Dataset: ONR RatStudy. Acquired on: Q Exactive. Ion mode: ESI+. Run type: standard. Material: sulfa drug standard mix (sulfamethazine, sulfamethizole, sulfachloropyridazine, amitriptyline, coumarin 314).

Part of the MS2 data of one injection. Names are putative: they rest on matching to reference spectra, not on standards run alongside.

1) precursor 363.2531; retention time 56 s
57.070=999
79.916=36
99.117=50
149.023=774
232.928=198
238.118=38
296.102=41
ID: C22H35O4+; most likely C22H34O4 as [M+H]+. No structure assigned.
Assigned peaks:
57.070 C4H9+
99.117 C7H15+
149.023 C8H5O3+
Possible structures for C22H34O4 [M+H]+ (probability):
Diisoheptyl phthalate, CC(C)CCCCOC(=O)c1ccccc1C(=O)OCCCCC(C)C 0.24
Diheptyl phthalate, CCCCCCCOC(=O)c1ccccc1C(=O)OCCCCCCC 0.23
not listed 0.53

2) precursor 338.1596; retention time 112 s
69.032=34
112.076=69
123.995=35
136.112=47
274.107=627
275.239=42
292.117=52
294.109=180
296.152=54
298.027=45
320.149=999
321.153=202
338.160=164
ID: C17H24NO6+; most likely C17H23NO6 as [M+H]+. No structure assigned.
Assigned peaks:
112.076 C6H10NO+
136.112 C9H14N+
274.107 C15H16NO4+ (loss of C2H8O2)
292.117 C15H18NO5+ (loss of C2H6O)
296.152 C15H22NO5+ (loss of C2H2O)
320.149 C17H22NO5+ (loss of H2O)
338.160 precursor

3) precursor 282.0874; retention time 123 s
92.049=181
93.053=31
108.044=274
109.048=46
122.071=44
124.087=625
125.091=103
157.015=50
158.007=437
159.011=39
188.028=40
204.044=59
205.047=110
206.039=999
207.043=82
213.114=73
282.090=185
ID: No confident match or formula.

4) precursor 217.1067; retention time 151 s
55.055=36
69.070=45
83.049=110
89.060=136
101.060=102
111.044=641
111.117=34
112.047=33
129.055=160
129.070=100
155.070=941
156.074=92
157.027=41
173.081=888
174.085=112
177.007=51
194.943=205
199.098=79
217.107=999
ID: Ion formula C10H17O5+; adduct and structure open.
Assigned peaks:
69.070 C5H9+
83.049 C5H7O+
89.060 C4H9O2+
101.060 C5H9O2+
111.044 C6H7O2+
129.055 C6H9O3+ (loss of C4H8O2)
155.070 C8H11O3+ (loss of C2H6O2)
173.081 C8H13O4+ (loss of C2H4O)
199.098 C10H15O4+ (loss of H2O)
217.107 precursor

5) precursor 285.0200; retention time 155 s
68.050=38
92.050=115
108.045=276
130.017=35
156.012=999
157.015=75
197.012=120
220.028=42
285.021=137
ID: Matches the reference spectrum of Sulfachloropyridazine. Formula C10H9ClN4O2S, ion [M+H]+, structure Nc1ccc(S(=O)(=O)Nc2ccc(Cl)nn2)cc1. Could also be Sulfaclozine (Nc1ccc(S(=O)(=O)Nc2cncc(Cl)n2)cc1). Compound class: Benzenoids > Benzene and substituted derivatives.
Assigned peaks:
92.050 C6H6N+
108.045 C6H6NO+
130.017 C4H5ClN3+
156.012 C6H6NO2S+
285.021 precursor

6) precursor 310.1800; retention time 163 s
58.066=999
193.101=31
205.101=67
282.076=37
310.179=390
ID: Ion formula C20H24NO2+; adduct and structure open.
Assigned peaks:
58.066 C3H8N+
205.101 C16H13+
310.179 precursor

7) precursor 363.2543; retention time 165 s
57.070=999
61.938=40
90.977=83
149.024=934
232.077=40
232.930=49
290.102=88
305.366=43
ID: C22H35O4+; most likely C22H34O4 as [M+H]+. No structure assigned. Class: Benzene and substituted derivatives.
Assigned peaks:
57.070 C4H9+
149.024 C8H5O3+
Possible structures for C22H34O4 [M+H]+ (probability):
Diisoheptyl phthalate, CC(C)CCCCOC(=O)c1ccccc1C(=O)OCCCCC(C)C 0.24
Diheptyl phthalate, CCCCCCCOC(=O)c1ccccc1C(=O)OCCCCCCC 0.23
not listed 0.53

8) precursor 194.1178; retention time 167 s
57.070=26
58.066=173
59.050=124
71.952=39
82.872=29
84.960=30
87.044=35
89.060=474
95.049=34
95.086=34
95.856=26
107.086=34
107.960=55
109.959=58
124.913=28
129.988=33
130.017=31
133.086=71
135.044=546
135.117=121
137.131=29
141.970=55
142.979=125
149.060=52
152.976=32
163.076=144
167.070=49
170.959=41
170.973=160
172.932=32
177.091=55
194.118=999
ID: C11H16NO2+; most likely C11H15NO2 as [M+H]+. No structure assigned.
Assigned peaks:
57.070 C4H9+
58.066 C3H8N+
59.050 C3H7O+
87.044 C4H7O2+
95.049 C6H7O+ (loss of C5H9NO)
95.086 C7H11+ (loss of C4H5NO2)
107.086 C8H11+ (loss of C3H5NO2)
135.044 C8H7O2+ (loss of C3H9N)
135.117 C10H15+ (loss of CHNO2)
149.060 C9H9O2+ (loss of C2H7N)
163.076 C10H11O2+ (loss of CH5N)
177.091 C11H13O2+ (loss of NH3)
194.118 precursor
Possible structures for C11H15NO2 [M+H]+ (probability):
CNC(C)Cc1cccc(C(=O)O)c1 (in silico) 0.15
not listed 0.85

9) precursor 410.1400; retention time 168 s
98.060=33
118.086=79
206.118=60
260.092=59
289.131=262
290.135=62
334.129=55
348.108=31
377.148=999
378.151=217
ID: Not annotated.

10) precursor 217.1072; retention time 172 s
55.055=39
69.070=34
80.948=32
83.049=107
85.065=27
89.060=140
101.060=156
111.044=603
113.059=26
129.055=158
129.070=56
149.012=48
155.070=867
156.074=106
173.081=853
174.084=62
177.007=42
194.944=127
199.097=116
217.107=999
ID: Ion formula C10H17O5+; adduct and structure open.
Assigned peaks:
55.055 C4H7+
83.049 C5H7O+
89.060 C4H9O2+
101.060 C5H9O2+
111.044 C6H7O2+
129.055 C6H9O3+ (loss of C4H8O2)
155.070 C8H11O3+ (loss of C2H6O2)
173.081 C8H13O4+ (loss of C2H4O)
199.097 C10H15O4+ (loss of H2O)
217.107 precursor

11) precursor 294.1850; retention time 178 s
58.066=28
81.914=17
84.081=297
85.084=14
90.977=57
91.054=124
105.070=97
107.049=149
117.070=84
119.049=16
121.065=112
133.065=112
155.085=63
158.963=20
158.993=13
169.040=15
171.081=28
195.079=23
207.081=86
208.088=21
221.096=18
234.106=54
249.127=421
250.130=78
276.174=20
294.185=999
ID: C20H24NO+; most likely C20H23NO as [M+H]+. No structure assigned. Class: Dibenzocycloheptenes.
Assigned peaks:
58.066 C3H8N+
84.081 C5H10N+
91.054 C7H7+
105.070 C8H9+
107.049 C7H7O+
117.070 C9H9+
121.065 C8H9O+
133.065 C9H9O+
155.085 C12H11+
171.081 C12H11O+
195.079 C14H11O+ (loss of C6H13N)
207.081 C15H11O+ (loss of C5H13N)
221.096 C16H13O+ (loss of C4H11N)
249.127 C18H17O+ (loss of C2H7N)
276.174 C20H22N+ (loss of H2O)
294.185 precursor

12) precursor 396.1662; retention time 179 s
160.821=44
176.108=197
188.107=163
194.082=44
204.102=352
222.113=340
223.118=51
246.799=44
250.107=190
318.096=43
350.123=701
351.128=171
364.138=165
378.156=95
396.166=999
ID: Ion formula C19H26NO8+; adduct and structure open.
Assigned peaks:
176.108 C11H14NO+
188.107 C12H14NO+
194.082 C10H12NO3+
204.102 C12H14NO2+
222.113 C12H16NO3+
250.107 C13H16NO4+
318.096 C16H16NO6+ (loss of C3H10O2)
350.123 C17H20NO7+ (loss of C2H6O)
364.138 C18H22NO7+ (loss of CH4O)
378.156 C19H24NO7+ (loss of H2O)
396.166 precursor
